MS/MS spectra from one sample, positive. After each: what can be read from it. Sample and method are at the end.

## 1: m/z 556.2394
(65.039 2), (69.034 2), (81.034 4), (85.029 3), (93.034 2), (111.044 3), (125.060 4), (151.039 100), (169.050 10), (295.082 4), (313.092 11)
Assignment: C26H38NO12+; most likely C26H34O12 as [M+NH4]+. No structure assigned. Estimated probability 0.97. CE 27.5.

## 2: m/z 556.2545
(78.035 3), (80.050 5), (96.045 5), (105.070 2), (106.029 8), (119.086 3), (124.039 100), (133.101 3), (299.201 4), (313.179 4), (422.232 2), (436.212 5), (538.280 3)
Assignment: C30H38NO9+; most likely C30H37NO9 as [M+H]+. No structure assigned. Estimated probability 0.97. CE 27.5.

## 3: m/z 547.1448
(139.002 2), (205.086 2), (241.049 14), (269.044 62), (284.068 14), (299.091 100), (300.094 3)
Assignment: C26H27O13+; most likely C26H26O13 as [M+H]+. No structure assigned. Class: Isoflavonoids. Estimated probability 0.99. CE 27.5.
Chance of each structure for C26H26O13 [M+H]+: 30% 6''-O-Malonylwistin, COc1ccc(-c2coc3cc(OC4OC(COC(=O)CC(=O)O)C(O)C(O)C4O)c(OC)cc3c2=O)cc1; 4% COc1c(OC2OC(COC(=O)CC(=O)O)C(O)C(O)C2O)cc(OC)c2c(=O)cc(-c3ccccc3)oc12 (in silico); 66% other

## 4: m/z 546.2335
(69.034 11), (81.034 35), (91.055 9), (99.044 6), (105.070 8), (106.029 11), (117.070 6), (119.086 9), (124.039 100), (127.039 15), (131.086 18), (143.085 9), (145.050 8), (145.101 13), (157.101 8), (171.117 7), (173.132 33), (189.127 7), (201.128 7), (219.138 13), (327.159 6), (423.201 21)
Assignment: C28H36NO10+; most likely C28H35NO10 as [M+H]+. No structure assigned. Estimated probability 0.94. CE 27.5.

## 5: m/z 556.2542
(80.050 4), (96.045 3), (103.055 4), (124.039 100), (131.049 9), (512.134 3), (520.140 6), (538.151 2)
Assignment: C30H38NO9+; most likely C30H37NO9 as [M+H]+. No structure assigned. Class: Prenol lipids. Estimated probability 0.96. CE 27.5.
Chance of each structure for C30H37NO9 [M+H]+: 17% Scutebata F, CC(=O)OC1C(OC(C)=O)C2(C)OC3(CCC2(C)C2C(OC(=O)c4cccnc4)CC=C(C)C12C)COC(=O)C3; 4% Scutebarbatine F, CC(=O)OC1C(OC(=O)c2cccnc2)C2(C)C(C)=CCCC2C2(C)C(OC(C)=O)CC3(COC(=O)C3)OC12C; 4% CC(=O)OC1C(OC(C)=O)C2(C)OC3(CCC2(C)C2C(OC(=O)c4cccnc4)CC=C(C)C12C)CC(=O)CO3; 75% other

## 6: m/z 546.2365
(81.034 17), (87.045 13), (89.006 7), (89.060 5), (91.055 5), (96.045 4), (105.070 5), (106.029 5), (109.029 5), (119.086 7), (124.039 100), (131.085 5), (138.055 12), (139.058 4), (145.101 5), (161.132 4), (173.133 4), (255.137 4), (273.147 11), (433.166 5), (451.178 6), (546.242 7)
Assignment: C28H36NO10+; most likely C28H35NO10 as [M+H]+. No structure assigned. Estimated probability 0.94. CE 27.5.

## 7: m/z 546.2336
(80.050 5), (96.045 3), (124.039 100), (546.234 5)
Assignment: The ion is C28H36NO10+. Estimated probability 1.00. CE 27.5.

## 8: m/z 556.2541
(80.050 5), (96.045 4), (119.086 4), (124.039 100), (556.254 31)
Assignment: The ion is C30H38NO9+. Estimated probability 1.00. CE 27.5.

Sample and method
Species named by the depositors: Scutellaria barbata
Acquired on: Q Exactive
Data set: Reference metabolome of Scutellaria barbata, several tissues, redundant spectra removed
